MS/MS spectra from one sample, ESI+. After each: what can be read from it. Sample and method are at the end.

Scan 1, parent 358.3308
    [269.2463, 100] "C17H33O2+ (loss of C4H11NO)"
    [270.2488, 21]
    [271.2517, 5]
    [296.2923, 21] "C19H38NO+ (loss of C2H6O2)"
    [297.2982, 12]
    [358.3286, 8] "C21H44NO3+ precursor"
Best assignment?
Composition C21H44NO3+; not identified further. Class: Fatty Acyls. Estimated probability 0.99. Retention 7.9 min.

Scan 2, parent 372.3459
    [283.2622, 100] "C18H35O2+ (loss of C4H11NO)"
    [284.2675, 18]
    [285.2631, 4]
    [310.3084, 11] "C20H40NO+ (loss of C2H6O2)"
    [372.3446, 7] "C22H46NO3+ precursor"
Annotation?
Composition C22H46NO3+; not identified further. Estimated probability 0.98. Retention 8.2 min.
Chance of each structure for C22H46NO3 [M]+: 2-hexadecanoyloxyethyl-(2-hydroxyethyl)-dimethylazanium, CCCCCCCCCCCCCCCC(=O)OCC[N+](C)(C)CCO (0.30); something else (0.70)

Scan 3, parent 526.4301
    [97.0998, 7] "C7H13+"
    [111.1140, 9]
    [117.0908, 9] "C6H13O2+"
    [127.1495, 5] "C9H19+"
    [131.0711, 5] "C6H11O3+"
    [133.0867, 100]
    [134.0886, 9]
    [135.1041, 6]
    [175.0944, 4] "C8H15O4+"
    [177.1126, 76]
    [183.2109, 17] "C13H27+"
    [184.2105, 5]
    [195.1204, 5] "C8H19O5+"
    [221.1396, 10]
    [227.2338, 9]
    [239.1497, 15] "C10H23O6+"
    [265.1628, 5] "C12H25O6+"
    [271.2647, 20] "C17H35O2+"
    [283.1774, 10]
    [284.1811, 5]
    [315.2888, 10]
    [327.2004, 44] "C14H31O8+"
    [328.2038, 10]
    [509.4035, 34] "C27H57O8+ (loss of NH3)"
    [510.4010, 10] "C26H56NO8+ (loss of CH4)"
    [524.3913, 8]
    [526.4329, 8] "C27H60NO8+ precursor"
Annotation?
Likely formula C27H56O8 ([M+NH4]+, ion C27H60NO8+). Class: Organooxygen compounds. Estimated probability 0.99. Retention 9.1 min.
Chance of each structure for C27H56O8 [M+NH4]+: CCCCCCCCCCCCCOCCOCCOCCOCCOCCOCCOCCO (0.23); CC(C)CCCCCCCCCCOCCOCCOCCOCCOCCOCCOCCO (0.15); something else (0.62)

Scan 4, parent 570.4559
    [111.1165, 4]
    [113.1329, 5] "C8H17+"
    [117.0889, 4]
    [127.1502, 8]
    [133.0869, 100] "C6H13O3+"
    [134.0893, 11]
    [141.1634, 5] "C10H21+"
    [177.1112, 51] "C8H17O4+"
    [183.2113, 11] "C13H27+"
    [184.2151, 12]
    [221.1363, 5] "C10H21O5+"
    [227.2350, 12] "C15H31O+"
    [228.2439, 4]
    [239.1470, 4]
    [265.1625, 4]
    [271.2629, 10] "C17H35O2+"
    [283.1780, 5]
    [284.1808, 4]
    [310.2856, 4]
    [315.2903, 7]
    [316.2899, 4]
    [327.2011, 8] "C14H31O8+"
    [371.2260, 25] "C16H35O9+"
    [509.3845, 4]
    [553.4262, 13] "C29H61O9+ (loss of NH3)"
    [554.4316, 9] "C28H60NO9+ (loss of CH4)"
    [568.4096, 14]
    [570.4551, 8] "C29H64NO9+ precursor"
Which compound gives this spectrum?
Likely formula C29H60O9 ([M+NH4]+, ion C29H64NO9+). Class: Organooxygen compounds. Estimated probability 0.98. Retention 9.1 min.
Chance of each structure for C29H60O9 [M+NH4]+: CCCCCCCCCCCCCOCCOCCOCCOCCOCCOCCOCCOCCO (0.28); CC(C)CCCCCCCCCCOCCOCCOCCOCCOCCOCCOCCOCCO (0.10); something else (0.62)

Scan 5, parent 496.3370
    [104.1077, 31] "C5H14NO+"
    [124.9992, 7] "C2H6O4P+"
    [162.9906, 6]
    [166.0652, 14] "C12H8N+"
    [182.9904, 5]
    [184.0739, 100]
    [185.0742, 6]
    [258.1086, 7] "C8H21NO6P+"
    [313.2727, 10] "C19H37O3+"
    [478.3273, 5] "C24H49NO6P+ (loss of H2O)"
    [496.3396, 20] "C24H51NO7P+ precursor"
What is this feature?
lysophosphatidylcholine; LPC 16:0; C24H50NO7P; [M+H]+. Retention 7.8 min.

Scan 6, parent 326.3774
    [184.2055, 3] "C12H26N+"
    [186.2225, 36] "C12H28N+"
    [187.2258, 6]
    [326.3781, 100] "C22H48N+ precursor"
What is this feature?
Didecyl-dimethylammonium, CCCCCCCCCC[N+](C)(C)CCCCCCCCCC or a close isomer (C22H48N, [M]+). Class: Organonitrogen compounds. Estimated probability 0.96. Retention 8.8 min.
Chance of each structure for C22H48N [M]+: Didecyl-dimethylammonium, CCCCCCCCCC[N+](C)(C)CCCCCCCCCC (0.96); something else (0.04)

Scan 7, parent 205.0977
    [91.0565, 9]
    [103.0558, 7]
    [115.0555, 29] "C9H7+ (loss of C2H6N2O2)"
    [116.0594, 9]
    [117.0584, 14]
    [118.0662, 100] "C8H8N+ (*c1c[nH]c2ccccc12)"
    [119.0700, 10]
    [130.0643, 19] "C9H8N+ indolylmethyl (quinolinium)"
    [132.0821, 35] "C9H10N+ (*Cc1c[nH]c2ccccc12)"
    [133.0860, 12]
    [142.0669, 34] "C10H8N+ (loss of CH5NO2)"
    [143.0724, 42]
    [144.0814, 45] "C10H10N+ (loss of CH3NO2)"
    [145.0841, 9]
    [146.0612, 76] "C9H8NO+ (loss of C2H5NO)"
    [147.0645, 21]
    [155.0638, 5]
    [159.0916, 11] "C10H11N2+ tryptophan immonium"
    [160.0804, 8]
    [170.0613, 11] "C11H8NO+ (loss of H2O + NH3)"
    [188.0697, 15] "C11H10NO2+ (loss of NH3)"
Annotation?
[M+H]+ of Tryptophan (C11H12N2O2); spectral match. NC(Cc1c[nH]c2ccccc12)C(=O)O Isomers are not excluded. (Organoheterocyclic compounds / Indoles and derivatives). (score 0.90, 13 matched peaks). Retention 2.4 min.

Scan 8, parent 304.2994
    [91.0542, 33] "C7H7+"
    [92.0554, 5]
    [212.2368, 100] "C14H30N+ (loss of C7H8)"
    [213.2406, 17]
    [304.2978, 63] "C21H38N+ precursor"
Identity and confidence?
Benzododecinium, CCCCCCCCCCCC[N+](C)(C)Cc1ccccc1 or a close isomer (C21H38N, [M]+). Class: Benzene and substituted derivatives. Estimated probability 0.97. Retention 7.7 min.
Chance of each structure for C21H38N [M]+: Benzododecinium, CCCCCCCCCCCC[N+](C)(C)Cc1ccccc1 (0.97); something else (0.03)

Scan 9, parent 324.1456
    [133.0905, 6]
    [134.0965, 6] "C9H12N+"
    [150.0322, 9]
    [165.0800, 7]
    [255.0895, 21] "C13H11N4O2+ (loss of C4H7N)"
    [269.1148, 10]
    [283.1193, 100] "C15H15N4O2+ (loss of C2H3N)"
    [284.1209, 24]
    [324.1423, 9] "C17H18N5O2+ precursor"
Identity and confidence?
[M+H]+ of C17H17N5O2. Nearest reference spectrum C.I. Disperse Orange 25, CCN(CCC#N)c1ccc(N=Nc2ccc([N+](=O)[O-])cc2)cc1; the fit is partial, so an isomer is as likely. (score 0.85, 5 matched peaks). Retention 7.9 min.

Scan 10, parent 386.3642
    [297.2785, 100] "C19H37O2+ (loss of C4H11NO)"
    [298.2804, 19]
    [324.3251, 69] "C21H42NO+ (loss of C2H6O2)"
    [325.3287, 23]
    [326.3350, 5]
    [384.3814, 4]
    [386.3618, 8] "C23H48NO3+ precursor"
Annotation?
Composition C23H48NO3+; not identified further. Class: Fatty Acyls. Estimated probability 0.91. Retention 8.6 min.

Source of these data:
Source given for the study: Homo sapiens
Instrument: maXis
Health: no asthma
Material: child mattress dust
Title: Mattress Dust
MassIVE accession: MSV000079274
